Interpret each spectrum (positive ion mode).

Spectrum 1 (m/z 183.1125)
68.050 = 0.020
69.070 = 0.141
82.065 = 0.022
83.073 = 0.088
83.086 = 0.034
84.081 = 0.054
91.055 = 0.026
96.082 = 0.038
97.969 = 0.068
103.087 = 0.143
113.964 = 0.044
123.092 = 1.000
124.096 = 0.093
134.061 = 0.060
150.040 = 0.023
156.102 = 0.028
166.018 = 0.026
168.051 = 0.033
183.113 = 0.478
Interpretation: The ion is C9H15N2O2+. RT 492 s.
Annotated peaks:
  m/z 183.113 precursor
  m/z 134.061 C8H8NO+ (loss of CH7NO)
  m/z 123.092 C7H11N2+ (loss of C2H4O2)
  m/z 103.087 C4H11N2O+ (loss of C5H4O)
  m/z 84.081 C5H10N+ (loss of C4H5NO2)
  m/z 69.070 C5H9+

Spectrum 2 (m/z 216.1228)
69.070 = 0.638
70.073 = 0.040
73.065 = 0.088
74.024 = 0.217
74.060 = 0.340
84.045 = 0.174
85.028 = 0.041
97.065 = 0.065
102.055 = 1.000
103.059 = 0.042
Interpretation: Ion C10H18NO4+, likely [M+H]+ of C10H17NO4; structure open. RT 404 s.
Possible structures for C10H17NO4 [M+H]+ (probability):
  3-hydroxy-C6-homoserine lactone, CCCC(O)CC(=O)NC1CCOC1=O: 30%
  CCC(O)CCC(=O)NC1CCOC1=O (in silico): 6%
  not listed: 64%
Annotated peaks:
  m/z 102.055 C4H8NO2+
  m/z 97.065 C6H9O+
  m/z 85.028 C4H5O2+
  m/z 84.045 C4H6NO+
  m/z 74.060 C3H8NO+
  m/z 74.024 C2H4NO2+
  m/z 73.065 C4H9O+
  m/z 69.070 C5H9+

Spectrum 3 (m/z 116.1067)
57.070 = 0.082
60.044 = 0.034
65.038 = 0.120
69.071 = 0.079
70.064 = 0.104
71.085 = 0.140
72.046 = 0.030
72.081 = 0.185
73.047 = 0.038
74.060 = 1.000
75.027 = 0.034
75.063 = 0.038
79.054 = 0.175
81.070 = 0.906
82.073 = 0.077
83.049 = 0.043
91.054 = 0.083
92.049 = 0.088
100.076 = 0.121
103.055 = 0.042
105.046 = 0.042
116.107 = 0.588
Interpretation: The ion is C6H14NO+. RT 540 s.
Annotated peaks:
  m/z 116.107 precursor
  m/z 100.076 C5H10NO+ (loss of CH4)
  m/z 81.070 C6H9+ (loss of H2O + NH3)
  m/z 74.060 C3H8NO+ (loss of C3H6)
  m/z 72.081 C4H10N+ (loss of C2H4O)
  m/z 71.085 C5H11+ (loss of CH3NO)
  m/z 70.064 C4H8N+ (loss of C2H6O)
  m/z 69.071 C5H9+ (loss of CH5NO)
  m/z 57.070 C4H9+ (loss of C2H5NO)

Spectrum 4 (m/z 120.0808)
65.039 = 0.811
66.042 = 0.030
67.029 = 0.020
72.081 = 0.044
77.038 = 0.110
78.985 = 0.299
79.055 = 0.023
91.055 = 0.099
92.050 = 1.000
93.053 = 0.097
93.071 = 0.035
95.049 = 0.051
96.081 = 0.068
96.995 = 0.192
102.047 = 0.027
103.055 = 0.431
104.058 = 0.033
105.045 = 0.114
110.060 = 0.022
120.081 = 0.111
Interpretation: The ion is C8H10N+. RT 390 s.
Annotated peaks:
  m/z 120.081 precursor
  m/z 103.055 C8H7+ (loss of NH3)
  m/z 92.050 C6H6N+ (loss of C2H4)
  m/z 91.055 C7H7+ (loss of CH3N)
  m/z 77.038 C6H5+ (loss of C2H5N)
  m/z 65.039 C5H5+ (loss of C3H5N)

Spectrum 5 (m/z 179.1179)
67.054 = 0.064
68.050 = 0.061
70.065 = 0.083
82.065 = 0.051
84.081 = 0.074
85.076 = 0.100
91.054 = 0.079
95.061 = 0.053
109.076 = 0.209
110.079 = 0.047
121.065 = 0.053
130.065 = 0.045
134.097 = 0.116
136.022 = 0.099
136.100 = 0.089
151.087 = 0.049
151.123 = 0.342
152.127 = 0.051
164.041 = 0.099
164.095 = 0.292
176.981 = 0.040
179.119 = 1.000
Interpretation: The ion is C10H15N2O+. RT 555 s.
Annotated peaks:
  m/z 179.119 precursor
  m/z 164.095 C9H12N2O+•
  m/z 151.123 C9H15N2+ (loss of CO)
  m/z 151.087 C8H11N2O+ (loss of C2H4)
  m/z 136.100 C8H12N2+•
  m/z 134.097 C9H12N+ (loss of CH3NO)
  m/z 130.065 C9H8N+ (loss of CH7NO)
  m/z 121.065 C8H9O+ (loss of C2H6N2)
  m/z 109.076 C6H9N2+ (loss of C4H6O)
  m/z 95.061 C5H7N2+ (loss of C5H8O)
  m/z 91.054 C7H7+ (loss of C3H8N2O)
  m/z 85.076 C4H9N2+ (loss of C6H6O)
  m/z 84.081 C5H10N+ (loss of C5H5NO)
  m/z 82.065 C5H8N+ (loss of C5H7NO)
  m/z 70.065 C4H8N+
  m/z 68.050 C4H6N+
  m/z 67.054 C5H7+

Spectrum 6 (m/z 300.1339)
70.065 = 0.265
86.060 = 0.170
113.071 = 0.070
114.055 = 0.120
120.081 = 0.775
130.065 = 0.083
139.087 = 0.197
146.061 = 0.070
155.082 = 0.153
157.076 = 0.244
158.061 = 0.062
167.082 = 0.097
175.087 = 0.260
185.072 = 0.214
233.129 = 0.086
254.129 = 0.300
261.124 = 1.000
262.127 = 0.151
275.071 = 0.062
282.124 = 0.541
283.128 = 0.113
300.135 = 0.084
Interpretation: Ion C16H18N3O3+, likely [M+H]+ of C16H17N3O3; structure open. RT 460 s.
Possible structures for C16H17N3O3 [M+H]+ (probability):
  O=C1C2CC3(O)c4ccccc4NC3N2C(=O)C2CCCN12: 35%
  not listed: 65%
Annotated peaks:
  m/z 300.135 precursor
  m/z 282.124 C16H16N3O2+ (loss of H2O)
  m/z 261.124 C14H17N2O3+ (loss of C2HN)
  m/z 254.129 C15H16N3O+ (loss of CH2O2)
  m/z 233.129 C13H17N2O2+ (loss of C3HNO)
  m/z 185.072 C11H9N2O+
  m/z 175.087 C10H11N2O+
  m/z 167.082 C8H11N2O2+
  m/z 158.061 C10H8NO+
  m/z 157.076 C10H9N2+
  m/z 155.082 C7H11N2O2+
  m/z 146.061 C9H8NO+
  m/z 139.087 C7H11N2O+
  m/z 130.065 C9H8N+
  m/z 120.081 C8H10N+
  m/z 114.055 C5H8NO2+
  m/z 113.071 C5H9N2O+
  m/z 86.060 C4H8NO+
  m/z 70.065 C4H8N+

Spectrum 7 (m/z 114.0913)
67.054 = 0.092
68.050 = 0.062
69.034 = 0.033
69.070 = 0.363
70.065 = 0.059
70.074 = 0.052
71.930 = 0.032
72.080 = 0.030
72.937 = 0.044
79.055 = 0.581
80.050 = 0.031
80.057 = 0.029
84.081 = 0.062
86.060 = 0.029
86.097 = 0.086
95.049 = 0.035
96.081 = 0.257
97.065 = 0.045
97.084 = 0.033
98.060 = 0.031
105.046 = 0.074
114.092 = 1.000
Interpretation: The ion is C6H12NO+. RT 385 s.
Annotated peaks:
  m/z 114.092 precursor
  m/z 98.060 C5H8NO+ (loss of CH4)
  m/z 97.065 C6H9O+ (loss of NH3)
  m/z 96.081 C6H10N+ (loss of H2O)
  m/z 86.097 C5H12N+ (loss of CO)
  m/z 86.060 C4H8NO+ (loss of C2H4)
  m/z 84.081 C5H10N+ (loss of CH2O)
  m/z 80.050 C5H6N+ (loss of CH6O)
  m/z 79.055 C6H7+ (loss of H2O + NH3)
  m/z 72.080 C4H10N+ (loss of C2H2O)
  m/z 70.065 C4H8N+ (loss of C2H4O)
  m/z 69.070 C5H9+ (loss of CH3NO)
  m/z 69.034 C4H5O+ (loss of C2H7N)
  m/z 68.050 C4H6N+ (loss of C2H6O)
  m/z 67.054 C5H7+ (loss of CH5NO)

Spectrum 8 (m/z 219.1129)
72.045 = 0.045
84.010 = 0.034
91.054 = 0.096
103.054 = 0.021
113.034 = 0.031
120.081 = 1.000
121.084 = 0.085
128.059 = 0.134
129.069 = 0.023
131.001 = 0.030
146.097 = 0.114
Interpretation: Ion C12H15N2O2+, likely [M+H]+ of C12H14N2O2; structure open. RT 440 s.
Possible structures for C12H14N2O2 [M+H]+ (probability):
  Cyclo(L-Phe-Ala), CC1NC(=O)C(Cc2ccccc2)NC1=O: 45%
  not listed: 55%
Annotated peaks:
  m/z 146.097 C10H12N+ (loss of C2H3NO2)
  m/z 120.081 C8H10N+ (loss of C4H5NO2)
  m/z 91.054 C7H7+
  m/z 72.045 C3H6NO+

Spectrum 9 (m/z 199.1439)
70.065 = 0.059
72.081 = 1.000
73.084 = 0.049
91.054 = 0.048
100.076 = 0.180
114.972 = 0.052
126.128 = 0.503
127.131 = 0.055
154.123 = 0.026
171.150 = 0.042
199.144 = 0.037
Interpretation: The ion is C10H19N2O2+. RT 482 s.
Annotated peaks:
  m/z 199.144 precursor
  m/z 171.150 C9H19N2O+ (loss of CO)
  m/z 126.128 C8H16N+ (loss of C2H3NO2)
  m/z 100.076 C5H10NO+ (loss of C5H9NO)
  m/z 91.054 C7H7+
  m/z 72.081 C4H10N+
  m/z 70.065 C4H8N+

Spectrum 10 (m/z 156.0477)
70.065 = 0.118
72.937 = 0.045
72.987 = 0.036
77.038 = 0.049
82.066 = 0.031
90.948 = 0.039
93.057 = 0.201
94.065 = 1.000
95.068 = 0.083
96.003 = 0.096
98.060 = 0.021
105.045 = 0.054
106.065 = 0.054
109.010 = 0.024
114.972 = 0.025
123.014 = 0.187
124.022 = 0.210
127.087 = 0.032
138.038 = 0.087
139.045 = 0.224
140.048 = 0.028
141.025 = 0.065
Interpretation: Ion C7H10NOS+, likely [M+H]+ of C7H9NOS; structure open. RT 449 s.
Possible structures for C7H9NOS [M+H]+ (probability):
  N-(2-methylsulfanylphenyl)hydroxylamine, CSc1ccccc1NO: 40%
  not listed: 60%
Annotated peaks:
  m/z 139.045 C7H9NS+•
  m/z 138.038 C7H8NS+ (loss of H2O)
  m/z 124.022 C6H6NS+ (loss of CH4O)
  m/z 123.014 C6H5NS+•
  m/z 106.065 C7H8N+ (loss of H2OS)
  m/z 94.065 C6H8N+ (loss of CH2OS)
  m/z 93.057 C6H7N+•
  m/z 77.038 C6H5+ (loss of CH5NOS)
  m/z 70.065 C4H8N+ (loss of C3H2OS)

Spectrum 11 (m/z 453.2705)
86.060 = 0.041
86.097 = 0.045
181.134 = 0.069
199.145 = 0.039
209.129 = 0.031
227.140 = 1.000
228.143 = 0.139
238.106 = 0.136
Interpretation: The ion is C22H37N4O6+. Likely class: Carboxylic acids and derivatives. RT 407 s.
Annotated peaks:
  m/z 238.106 C10H14N4O3+•
  m/z 227.140 C11H19N2O3+
  m/z 181.134 C10H17N2O+
  m/z 86.097 C5H12N+
  m/z 86.060 C4H8NO+

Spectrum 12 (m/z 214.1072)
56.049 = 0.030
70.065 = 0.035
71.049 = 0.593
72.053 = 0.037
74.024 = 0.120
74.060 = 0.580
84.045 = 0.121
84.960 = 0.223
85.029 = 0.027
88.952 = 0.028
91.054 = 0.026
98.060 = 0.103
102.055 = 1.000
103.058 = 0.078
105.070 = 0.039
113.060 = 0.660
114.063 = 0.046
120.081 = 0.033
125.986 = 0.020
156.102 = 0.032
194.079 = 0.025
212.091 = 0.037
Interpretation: [M+H]+, C10H15NO4, O1CCC(NC(=O)CC(=O)CCC)C1=O, 3-oxo-C6-homoserine lactone [level 2]. RT 456 s.
Annotated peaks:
  m/z 156.102 C8H14NO2+ (loss of C2H2O2)
  m/z 113.060 C6H9O2+ (*C(=O)CC(=O)CCC)
  m/z 102.055 C4H8NO2+ (*NC1CCOC1=O)
  m/z 98.060 C5H8NO+
  m/z 85.029 C4H5O2+ (*C1CCOC1=O)
  m/z 84.045 C4H6NO+
  m/z 74.060 C3H8NO+
  m/z 74.024 C2H4NO2+
  m/z 71.049 C4H7O+ (*C(=O)CCC)
  m/z 56.049 C3H6N+

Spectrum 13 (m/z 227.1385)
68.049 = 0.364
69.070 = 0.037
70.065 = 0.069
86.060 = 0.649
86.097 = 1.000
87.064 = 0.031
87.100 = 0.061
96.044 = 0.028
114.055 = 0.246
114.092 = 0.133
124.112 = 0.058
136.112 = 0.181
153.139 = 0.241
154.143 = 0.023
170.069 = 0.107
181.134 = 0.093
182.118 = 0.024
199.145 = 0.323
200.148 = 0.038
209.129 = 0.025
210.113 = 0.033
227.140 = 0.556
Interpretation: Putatively cyclo(L-Leu-L-4-Hyp) (C11H18N2O3, [M+H]+): CC(C)CC1NC(=O)C2CC(O)CN2C1=O Regioisomers cannot be ruled out by MS2. RT 397 s.
Annotated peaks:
  m/z 227.140 precursor
  m/z 210.113 C11H16NO3+ (loss of NH3)
  m/z 199.145 C10H19N2O2+ (loss of CO)
  m/z 182.118 C10H16NO2+ (loss of CH3NO)
  m/z 181.134 C10H17N2O+ (loss of CH2O2)
  m/z 170.069 C7H10N2O3+•
  m/z 153.139 C9H17N2+ (loss of C2H2O3)
  m/z 136.112 C9H14N+ (loss of C2H5NO3)
  m/z 124.112 C8H14N+
  m/z 114.092 C6H12NO+
  m/z 114.055 C5H8NO2+
  m/z 86.097 C5H12N+
  m/z 86.060 C4H8NO+
  m/z 68.049 C4H6N+

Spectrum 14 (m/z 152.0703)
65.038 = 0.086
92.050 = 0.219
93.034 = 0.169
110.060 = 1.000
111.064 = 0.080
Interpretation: The ion is C8H10NO2+. RT 484 s.
Annotated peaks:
  m/z 110.060 C6H8NO+ (loss of C2H2O)
  m/z 93.034 C6H5O+ (loss of C2H5NO)
  m/z 92.050 C6H6N+ (loss of C2H4O2)
  m/z 65.038 C5H5+ (loss of C3H5NO2)

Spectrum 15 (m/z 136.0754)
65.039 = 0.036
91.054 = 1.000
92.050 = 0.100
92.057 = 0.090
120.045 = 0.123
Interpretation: The ion is C8H10NO+. RT 494 s.
Annotated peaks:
  m/z 120.045 C7H6NO+ (loss of CH4)
  m/z 92.050 C6H6N+ (loss of C2H4O)
  m/z 91.054 C7H7+ (loss of CH3NO)

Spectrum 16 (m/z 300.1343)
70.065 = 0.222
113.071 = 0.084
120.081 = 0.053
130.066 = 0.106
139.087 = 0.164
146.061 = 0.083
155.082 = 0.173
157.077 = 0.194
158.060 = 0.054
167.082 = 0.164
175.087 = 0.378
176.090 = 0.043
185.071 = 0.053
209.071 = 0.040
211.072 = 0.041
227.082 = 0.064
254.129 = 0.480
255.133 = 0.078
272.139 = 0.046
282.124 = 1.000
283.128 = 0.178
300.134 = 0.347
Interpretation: Level 3: related to the [M+H]+ ion of a known compound, CC(C)CC1NC(=O)C2CC3(O)c4ccccc4NC3N2C1=O, with -CH4 (-16.0313 Da). That gives C16H17N3O3 ([M+H]+). Treat the relationship as a lead only. RT 513 s.
Annotated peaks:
  m/z 300.134 precursor
  m/z 282.124 C16H16N3O2+ (loss of H2O)
  m/z 272.139 C15H18N3O2+ (loss of CO)
  m/z 254.129 C15H16N3O+ (loss of CH2O2)
  m/z 185.071 C11H9N2O+
  m/z 175.087 C10H11N2O+
  m/z 167.082 C8H11N2O2+
  m/z 158.060 C10H8NO+
  m/z 157.077 C10H9N2+
  m/z 155.082 C7H11N2O2+
  m/z 146.061 C9H8NO+
  m/z 139.087 C7H11N2O+
  m/z 130.066 C9H8N+
  m/z 120.081 C8H10N+
  m/z 70.065 C4H8N+

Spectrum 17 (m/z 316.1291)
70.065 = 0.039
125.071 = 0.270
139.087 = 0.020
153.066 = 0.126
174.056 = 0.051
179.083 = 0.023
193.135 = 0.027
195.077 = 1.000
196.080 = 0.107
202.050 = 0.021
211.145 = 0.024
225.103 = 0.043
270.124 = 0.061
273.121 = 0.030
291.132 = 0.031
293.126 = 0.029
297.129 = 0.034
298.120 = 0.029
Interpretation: Ion C16H18N3O4+, likely [M+H]+ of C16H17N3O4; structure open. RT 527 s.
Possible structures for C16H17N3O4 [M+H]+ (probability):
  Asperochramide D, O=C1NC(CC2(O)C(=O)Nc3ccccc32)C(=O)N2CCCC12: 8%
  O=CNc1ccccc1C(=O)CC1NC(=O)C2CCCN2C1=O (in silico): 4%
  not listed: 88%
Annotated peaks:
  m/z 270.124 C15H16N3O2+ (loss of CH2O2)
  m/z 225.103 C14H13N2O+ (loss of C2H5NO3)
  m/z 195.077 C9H11N2O3+
  m/z 174.056 C10H8NO2+
  m/z 153.066 C7H9N2O2+
  m/z 125.071 C6H9N2O+

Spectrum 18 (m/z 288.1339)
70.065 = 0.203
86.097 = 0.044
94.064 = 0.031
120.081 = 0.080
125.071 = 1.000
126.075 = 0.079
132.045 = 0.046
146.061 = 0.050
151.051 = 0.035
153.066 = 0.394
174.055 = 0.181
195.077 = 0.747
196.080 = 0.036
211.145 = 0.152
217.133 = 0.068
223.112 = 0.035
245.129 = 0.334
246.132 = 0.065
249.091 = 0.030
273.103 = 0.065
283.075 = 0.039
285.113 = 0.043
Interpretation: The ion is C15H18N3O3+. RT 546 s.
Annotated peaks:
  m/z 245.129 C14H17N2O2+ (loss of HNCO)
  m/z 217.133 C13H17N2O+ (loss of C2HNO2)
  m/z 195.077 C9H11N2O3+ (loss of C6H7N)
  m/z 174.055 C10H8NO2+
  m/z 153.066 C7H9N2O2+
  m/z 146.061 C9H8NO+
  m/z 132.045 C8H6NO+
  m/z 125.071 C6H9N2O+
  m/z 120.081 C8H10N+
  m/z 86.097 C5H12N+
  m/z 70.065 C4H8N+

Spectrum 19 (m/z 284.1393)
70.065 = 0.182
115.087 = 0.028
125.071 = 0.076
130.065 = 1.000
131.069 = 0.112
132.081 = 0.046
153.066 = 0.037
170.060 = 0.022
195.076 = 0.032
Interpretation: Putatively cyclo(L-Trp-L-Pro) (C16H17N3O2, [M+H]+): O=C1NC(Cc2c[nH]c3ccccc23)C(=O)N2CCCC12. RT 553 s.
Annotated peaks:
  m/z 170.060 C11H8NO+
  m/z 153.066 C7H9N2O2+ (*C1NC(=O)C2CCCN2C1=O)
  m/z 132.081 C9H10N+ (*Cc1c[nH]c2ccccc12)
  m/z 130.065 C9H8N+ indolylmethyl (quinolinium)
  m/z 125.071 C6H9N2O+
  m/z 115.087 C5H11N2O+

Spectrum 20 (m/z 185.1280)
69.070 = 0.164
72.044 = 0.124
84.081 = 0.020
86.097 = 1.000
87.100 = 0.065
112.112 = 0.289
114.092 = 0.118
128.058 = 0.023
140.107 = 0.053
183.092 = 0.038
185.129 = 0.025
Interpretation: Ion C9H17N2O2+, likely [M+H]+ of C9H16N2O2; structure open. RT 409 s.
Possible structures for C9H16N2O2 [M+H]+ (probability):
  3-[(2S)-Butan-2-yl]-6-methylpiperazine-2,5-dione, CCC(C)C1NC(=O)C(C)NC1=O: 32%
  3-methyl-6-(2-methylpropyl)piperazine-2,5-dione, CC(C)CC1NC(=O)C(C)NC1=O: 7%
  not listed: 61%
Annotated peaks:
  m/z 185.129 precursor
  m/z 140.107 C8H14NO+ (loss of CH3NO)
  m/z 114.092 C6H12NO+ (loss of C3H5NO)
  m/z 112.112 C7H14N+ (loss of C2H3NO2)
  m/z 86.097 C5H12N+ (loss of C4H5NO2)
  m/z 72.044 C3H6NO+
  m/z 69.070 C5H9+

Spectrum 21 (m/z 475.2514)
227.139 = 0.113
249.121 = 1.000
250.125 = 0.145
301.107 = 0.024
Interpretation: The ion is C22H36N4NaO6+. Likely class: Carboxylic acids and derivatives. RT 416 s.
Annotated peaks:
  m/z 249.121 C11H18N2NaO3+
  m/z 227.139 C11H19N2O3+

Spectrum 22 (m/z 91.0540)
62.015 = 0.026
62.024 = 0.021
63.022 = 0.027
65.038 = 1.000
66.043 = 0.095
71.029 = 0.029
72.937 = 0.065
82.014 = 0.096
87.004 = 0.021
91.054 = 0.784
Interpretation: The ion is C7H7+. May be an in-source fragment. RT 493 s.
Annotated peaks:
  m/z 91.054 precursor
  m/z 65.038 C5H5+ (loss of C2H2)

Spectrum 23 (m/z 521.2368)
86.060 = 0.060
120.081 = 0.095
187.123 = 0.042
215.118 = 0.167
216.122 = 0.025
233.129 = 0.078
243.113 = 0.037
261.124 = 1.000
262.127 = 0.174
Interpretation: The ion is C28H33N4O6+. Likely class: Carboxylic acids and derivatives. RT 433 s.
Annotated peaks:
  m/z 261.124 C14H17N2O3+
  m/z 233.129 C13H17N2O2+
  m/z 215.118 C13H15N2O+
  m/z 187.123 C12H15N2+
  m/z 120.081 C8H10N+
  m/z 86.060 C4H8NO+

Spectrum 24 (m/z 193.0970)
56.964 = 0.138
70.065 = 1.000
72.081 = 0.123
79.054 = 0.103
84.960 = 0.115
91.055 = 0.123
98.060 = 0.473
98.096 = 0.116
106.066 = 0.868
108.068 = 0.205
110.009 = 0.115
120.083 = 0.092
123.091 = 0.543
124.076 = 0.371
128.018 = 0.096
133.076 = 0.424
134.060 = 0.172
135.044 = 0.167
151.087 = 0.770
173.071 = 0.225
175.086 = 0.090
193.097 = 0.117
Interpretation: The ion is C10H13N2O2+. RT 450 s.
Annotated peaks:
  m/z 193.097 precursor
  m/z 175.086 C10H11N2O+ (loss of H2O)
  m/z 151.087 C8H11N2O+ (loss of C2H2O)
  m/z 135.044 C8H7O2+ (loss of C2H6N2)
  m/z 134.060 C8H8NO+ (loss of C2H5NO)
  m/z 133.076 C8H9N2+ (loss of C2H4O2)
  m/z 124.076 C7H10NO+ (loss of C3H3NO)
  m/z 123.091 C7H11N2+ (loss of C3H2O2)
  m/z 106.066 C7H8N+ (loss of C3H5NO2)
  m/z 98.060 C5H8NO+ (loss of C5H5NO)
  m/z 91.055 C7H7+
  m/z 79.054 C6H7+
  m/z 72.081 C4H10N+
  m/z 70.065 C4H8N+

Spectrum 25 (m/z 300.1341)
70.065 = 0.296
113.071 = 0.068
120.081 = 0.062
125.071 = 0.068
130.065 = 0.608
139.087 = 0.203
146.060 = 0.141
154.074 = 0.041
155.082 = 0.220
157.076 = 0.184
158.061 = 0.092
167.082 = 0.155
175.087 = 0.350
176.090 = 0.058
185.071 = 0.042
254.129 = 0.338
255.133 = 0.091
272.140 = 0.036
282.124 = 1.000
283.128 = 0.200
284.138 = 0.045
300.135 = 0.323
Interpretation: Level 3: related to the [M+H]+ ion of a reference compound, CC(C)CC1NC(=O)C2CC3(O)c4ccccc4NC3N2C1=O, with -CH4 (-16.0313 Da). Ion C16H18N3O3+, neutral C16H17N3O3. The formula is firmer than the structure. RT 560 s.
Annotated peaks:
  m/z 300.135 precursor
  m/z 282.124 C16H16N3O2+ (loss of H2O)
  m/z 272.140 C15H18N3O2+ (loss of CO)
  m/z 254.129 C15H16N3O+ (loss of CH2O2)
  m/z 185.071 C11H9N2O+
  m/z 175.087 C10H11N2O+
  m/z 167.082 C8H11N2O2+
  m/z 158.061 C10H8NO+
  m/z 157.076 C10H9N2+
  m/z 155.082 C7H11N2O2+
  m/z 146.060 C9H8NO+
  m/z 139.087 C7H11N2O+
  m/z 130.065 C9H8N+
  m/z 120.081 C8H10N+
  m/z 70.065 C4H8N+

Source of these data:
Organism or sample type: Pseudomonas aurantiaca
Acquired on: maXis
Preparation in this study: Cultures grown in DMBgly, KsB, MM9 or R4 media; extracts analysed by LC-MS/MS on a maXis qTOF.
Run details: strain: PB-St2; medium: KsB
Dataset: Dataset Creation from GNPS Molcular Networking - Pseudomonas, streptomycetes, and Nocardia spp.
